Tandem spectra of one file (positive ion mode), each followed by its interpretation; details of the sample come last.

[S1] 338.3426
strong (>30%): 97.101 [C7H13+] 83.086 [C6H11+] 121.101 [C9H13+] 135.117 [C10H15+] 338.343 [C22H44NO+ (precursor)] 114.091 [C6H12NO+] 149.133 [C11H17+] 95.086 [C7H11+] 107.086 [C8H11+] 303.306 [C22H39+] 100.076 [C5H10NO+] 163.149 [C12H19+] 109.102 [C8H13+] 93.070 [C7H9+] 111.080 [C7H11O+] 321.315 [C22H41O+] 81.071 [C6H9+] 125.096 [C8H13O+] 69.071 [C5H9+] 97.066 [C6H9O+] 128.107 [C7H14NO+]
medium (5-30%): 153.127 [C10H17O+] 296.332 [C20H42N+] 139.113 [C9H15O+] 142.122 [C8H16NO+] 123.117 [C9H15+] 111.117 [C8H15+] 86.060 [C4H8NO+]
Identity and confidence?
Composition C22H44NO+; not identified further. Class: Fatty Acyls. (p = 1.00). RT = 9.7 min

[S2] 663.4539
strong (>30%): 495.267 [C30H40O4P+] 551.331 [C34H48O4P+] 607.389 [C38H56O4P+] 496.272 439.204 [C26H32O4P+]
medium (5-30%): 552.330 608.397 440.209 663.458 [C42H64O4P+ (precursor)] 497.271 383.140 [C22H24O4P+]
weak (<5%): 384.142 421.223 205.049 123.042 441.210 363.172 661.446 495.206 439.130 319.237
What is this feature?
Tris(2,4-di-tert-butylphenyl)phosphate, C42H63O4P, [M+H]+, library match (level 2). SMILES CC(C)(C)c1ccc(OP(=O)(Oc2ccc(C(C)(C)C)cc2C(C)(C)C)Oc2ccc(C(C)(C)C)cc2C(C)(C)C)c(C(C)(C)C)c1. (Organic acids and derivatives / Organic phosphoric acids and derivatives). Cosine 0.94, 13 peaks. RT = 11.7 min

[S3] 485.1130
strong (>30%): 485.112 [C23H21F3N2NaO3S+ (precursor)]
medium (5-30%): 123.117 [C9H15+] 301.065 135.117 225.049 223.058 226.045 303.057 209.027 [C10H9O3S+]
Identity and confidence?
Composition C23H21F3N2NaO3S+; not identified further. This ion alone may not settle the call. (p = 0.90). RT = 8.2 min

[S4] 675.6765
strong (>30%): 338.342 [C22H44NO+]
medium (5-30%): 321.316 [C22H41O+] 339.345 303.306 [C22H39+] 322.321 111.117 [C8H15+] 97.101 [C7H13+] 128.108 [C7H14NO+] 170.154 [C10H20NO+] 149.133 [C11H17+]
weak (<5%): 83.085 [C6H11+] 135.118 [C10H15+] 121.101 [C9H13+] 114.091 [C6H12NO+] 109.101 212.202 226.219 304.309 156.140 125.097 184.171 163.148 123.117 240.232 111.080 125.133 100.075 142.123
Which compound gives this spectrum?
Composition C44H87N2O2+; not identified further. Class: Fatty Acyls. (p = 0.99). RT = 9.7 min

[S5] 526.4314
strong (>30%): 133.086 89.061 327.201 [C14H31O8+]
medium (5-30%): 177.114 283.175 [C12H27O7+]
Which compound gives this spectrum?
C27H60NO8+; most likely C27H56O8 as [M+NH4]+. No structure assigned. Class: Organooxygen compounds. (p = 0.99). RT = 8.1 min.
Ranked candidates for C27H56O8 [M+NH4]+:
0.19 CCCCCCCCCCCCCOCCOCCOCCOCCOCCOCCOCCO
0.10 CCCCCCCCCCCC(C)OCCOCCOCCOCCOCCOCCOCCO (in silico)
0.71 not listed

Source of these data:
Sample origin: Homo sapiens
MS platform: maXis
Study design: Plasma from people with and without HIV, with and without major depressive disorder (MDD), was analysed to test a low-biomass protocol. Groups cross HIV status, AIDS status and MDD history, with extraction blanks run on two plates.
Clinical group: HIV-, Current MDD
Material: blood plasma
Dataset: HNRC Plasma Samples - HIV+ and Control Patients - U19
